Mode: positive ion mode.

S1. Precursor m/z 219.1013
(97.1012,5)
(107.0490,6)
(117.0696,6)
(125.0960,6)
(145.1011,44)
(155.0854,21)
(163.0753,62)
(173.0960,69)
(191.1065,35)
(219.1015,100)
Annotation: Ion formula C13H15O3+; adduct and structure open. Likely class: Phenylpropanoic acids. Retention time: 3.2 min.
Fragment ions: m/z 107.0490 C7H7O+; m/z 117.0696 C9H9+; m/z 145.1011 C11H13+ (loss of C2H2O3); m/z 155.0854 C12H11+ (loss of CH2O2 + H2O); m/z 163.0753 C10H11O2+ (loss of C3H4O); m/z 173.0960 C12H13O+ (loss of CH2O2); m/z 191.1065 C12H15O2+ (loss of CO); m/z 219.1015 precursor

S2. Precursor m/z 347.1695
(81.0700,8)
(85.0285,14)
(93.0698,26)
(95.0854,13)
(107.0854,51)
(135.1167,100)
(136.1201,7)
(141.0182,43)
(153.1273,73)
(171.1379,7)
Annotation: C16H27O8+; most likely C16H26O8 as [M+H]+. No structure assigned. Retention time: 3.3 min.
Fragment ions: m/z 81.0700 C6H9+; m/z 85.0285 C4H5O2+; m/z 93.0698 C7H9+; m/z 95.0854 C7H11+; m/z 107.0854 C8H11+; m/z 135.1167 C10H15+; m/z 141.0182 C6H5O4+; m/z 153.1273 C10H17O+; m/z 171.1379 C10H19O2+

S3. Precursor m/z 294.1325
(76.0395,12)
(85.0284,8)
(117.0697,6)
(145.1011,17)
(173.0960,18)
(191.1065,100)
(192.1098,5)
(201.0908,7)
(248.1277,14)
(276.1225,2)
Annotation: C15H20NO5+; most likely C15H19NO5 as [M+H]+. No structure assigned. Likely class: Carboxylic acids and derivatives. Retention time: 3.3 min.
Fragment ions: m/z 76.0395 C2H6NO2+; m/z 85.0284 C4H5O2+; m/z 117.0697 C9H9+; m/z 145.1011 C11H13+; m/z 173.0960 C12H13O+; m/z 191.1065 C12H15O2+; m/z 201.0908 C13H13O2+ (loss of C2H7NO3); m/z 248.1277 C14H18NO3+ (loss of CH2O2)
Candidates for C15H19NO5 [M+H]+, with the chance of each: CC(Cc1ccc(C(C)C(=O)NCC(=O)O)cc1)C(=O)O (in silico): 0.11; not listed: 0.89

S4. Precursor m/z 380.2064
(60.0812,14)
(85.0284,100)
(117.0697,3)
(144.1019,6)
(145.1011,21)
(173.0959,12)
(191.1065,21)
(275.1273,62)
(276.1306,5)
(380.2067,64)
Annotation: C20H30NO6+; most likely C20H29NO6 as [M+H]+. No structure assigned. Likely class: Fatty Acyls. Retention time: 3.3 min.
Fragment ions: m/z 60.0812 C3H10N+; m/z 85.0284 C4H5O2+; m/z 144.1019 C7H14NO2+; m/z 145.1011 C11H13+; m/z 173.0959 C12H13O+; m/z 191.1065 C12H15O2+; m/z 275.1273 C16H19O4+; m/z 380.2067 precursor
Candidates for C20H29NO6 [M+H]+, with the chance of each: CC(Cc1ccc(C(C)C(=O)O)cc1)C(=O)OC(CC(=O)[O-])C[N+](C)(C)C (in silico): 0.12; CC(Cc1ccc(C(C)C(=O)OC(CC(=O)[O-])C[N+](C)(C)C)cc1)C(=O)O (in silico): 0.06; not listed: 0.82

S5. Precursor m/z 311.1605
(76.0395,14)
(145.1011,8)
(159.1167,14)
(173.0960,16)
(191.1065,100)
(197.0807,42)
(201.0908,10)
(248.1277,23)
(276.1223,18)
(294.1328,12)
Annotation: C15H23N2O5+; most likely C15H19NO5 as [M+NH4]+. No structure assigned. Likely class: Carboxylic acids and derivatives. Retention time: 3.3 min.
Fragment ions: m/z 76.0395 C2H6NO2+; m/z 145.1011 C11H13+; m/z 159.1167 C12H15+; m/z 173.0960 C12H13O+; m/z 191.1065 C12H15O2+; m/z 197.0807 C10H13O4+; m/z 201.0908 C13H13O2+; m/z 248.1277 C14H18NO3+ (loss of CH5NO2); m/z 276.1223 C15H18NO4+ (loss of H2O + NH3); m/z 294.1328 C15H20NO5+ (loss of NH3)

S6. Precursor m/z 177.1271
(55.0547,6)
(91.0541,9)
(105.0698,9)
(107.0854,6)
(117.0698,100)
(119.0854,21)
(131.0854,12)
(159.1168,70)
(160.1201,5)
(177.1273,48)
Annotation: Ion formula C12H17O+; adduct and structure open. Retention time: 3.3 min.
Fragment ions: m/z 55.0547 C4H7+; m/z 91.0541 C7H7+ (loss of C5H10O); m/z 105.0698 C8H9+ (loss of C4H8O); m/z 107.0854 C8H11+ (loss of C4H6O); m/z 117.0698 C9H9+ (loss of C3H8O); m/z 119.0854 C9H11+ (loss of C3H6O); m/z 131.0854 C10H11+ (loss of C2H6O); m/z 159.1168 C12H15+ (loss of H2O); m/z 177.1273 precursor

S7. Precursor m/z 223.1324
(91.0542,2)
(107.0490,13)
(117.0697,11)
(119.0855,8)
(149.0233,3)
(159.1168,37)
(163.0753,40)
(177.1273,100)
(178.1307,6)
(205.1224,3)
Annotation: Level 3: related to the [M+H]+ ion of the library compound, CC(O)CNC(Cc1ccccc1)C(=O)O, with +CH -N (-0.9952 Da). So [M+H]+ of C13H18O3. The formula is firmer than the structure. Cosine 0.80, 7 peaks. Retention time: 3.3 min.
Fragment ions: m/z 91.0542 C7H7+; m/z 107.0490 C7H7O+; m/z 117.0697 C9H9+; m/z 119.0855 C9H11+; m/z 159.1168 C12H15+ (loss of CH2O2 + H2O); m/z 177.1273 C12H17O+ (loss of CH2O2); m/z 205.1224 C13H17O2+ (loss of H2O)

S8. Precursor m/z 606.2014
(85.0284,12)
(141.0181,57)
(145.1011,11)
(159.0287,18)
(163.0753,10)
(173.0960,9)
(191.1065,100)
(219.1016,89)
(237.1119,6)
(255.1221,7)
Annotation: C25H36NO16+; most likely C25H32O16 as [M+NH4]+. No structure assigned. Retention time: 3.3 min.
Fragment ions: m/z 85.0284 C4H5O2+; m/z 141.0181 C6H5O4+; m/z 145.1011 C11H13+; m/z 159.0287 C6H7O5+; m/z 163.0753 C10H11O2+; m/z 173.0960 C12H13O+; m/z 191.1065 C12H15O2+; m/z 219.1016 C13H15O3+; m/z 237.1119 C13H17O4+; m/z 255.1221 C13H19O5+

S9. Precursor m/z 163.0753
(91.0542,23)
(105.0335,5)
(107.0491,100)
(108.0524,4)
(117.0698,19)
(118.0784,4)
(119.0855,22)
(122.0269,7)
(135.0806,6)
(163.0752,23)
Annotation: Ion formula C10H11O2+; adduct and structure open. Retention time: 3.3 min.
Fragment ions: m/z 91.0542 C7H7+ (loss of C3H4O2); m/z 105.0335 C7H5O+ (loss of C3H6O); m/z 107.0491 C7H7O+ (loss of C3H4O); m/z 117.0698 C9H9+ (loss of CH2O2); m/z 119.0855 C9H11+ (loss of CO2); m/z 135.0806 C9H11O+ (loss of CO); m/z 163.0752 precursor

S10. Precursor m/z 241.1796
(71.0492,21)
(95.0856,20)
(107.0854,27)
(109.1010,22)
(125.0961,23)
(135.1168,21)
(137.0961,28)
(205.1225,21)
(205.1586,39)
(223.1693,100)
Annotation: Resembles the [M+H]+ spectrum of FA 18:2;O (m/z 297.2424); the precursor differs by -C4H8. Ion C14H25O3+, neutral C14H24O3. The link is tentative. Retention time: 3.4 min.
Fragment ions: m/z 71.0492 C4H7O+; m/z 95.0856 C7H11+; m/z 107.0854 C8H11+; m/z 109.1010 C8H13+; m/z 125.0961 C8H13O+; m/z 135.1168 C10H15+; m/z 205.1586 C14H21O+ (loss of 2 H2O); m/z 223.1693 C14H23O2+ (loss of H2O)

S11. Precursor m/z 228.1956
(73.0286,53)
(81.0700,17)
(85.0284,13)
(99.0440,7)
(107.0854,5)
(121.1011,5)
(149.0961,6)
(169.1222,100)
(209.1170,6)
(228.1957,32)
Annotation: C13H26NO2+; most likely C13H26NO2 as [M]+. No structure assigned. Likely class: Organonitrogen compounds. Retention time: 3.4 min.
Fragment ions: m/z 73.0286 C3H5O2+; m/z 81.0700 C6H9+; m/z 85.0284 C4H5O2+; m/z 99.0440 C5H7O2+; m/z 107.0854 C8H11+; m/z 121.1011 C9H13+; m/z 169.1222 C10H17O2+ (loss of C3H9N); m/z 228.1957 precursor

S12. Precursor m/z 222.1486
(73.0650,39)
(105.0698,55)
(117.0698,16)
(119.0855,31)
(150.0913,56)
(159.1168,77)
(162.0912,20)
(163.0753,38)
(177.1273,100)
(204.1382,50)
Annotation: Ion formula C13H20NO2+; adduct and structure open. Retention time: 3.4 min.
Fragment ions: m/z 73.0650 C4H9O+; m/z 105.0698 C8H9+; m/z 117.0698 C9H9+; m/z 119.0855 C9H11+; m/z 150.0913 C9H12NO+ (loss of C4H8O); m/z 159.1168 C12H15+ (loss of CH5NO2); m/z 162.0912 C10H12NO+ (loss of C3H8O); m/z 163.0753 C10H11O2+ (loss of C3H9N); m/z 177.1273 C12H17O+ (loss of CH3NO); m/z 204.1382 C13H18NO+ (loss of H2O)

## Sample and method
Organism: Homo sapiens
Acquired on: Q Exactive
Preparation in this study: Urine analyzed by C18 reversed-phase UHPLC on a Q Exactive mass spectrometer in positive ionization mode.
Method: C18 RP-UHPLC positive mode, Q Exactive
Material: urine
Clinical group: healthy
Dataset: SEED Grants - - Urine
MassIVE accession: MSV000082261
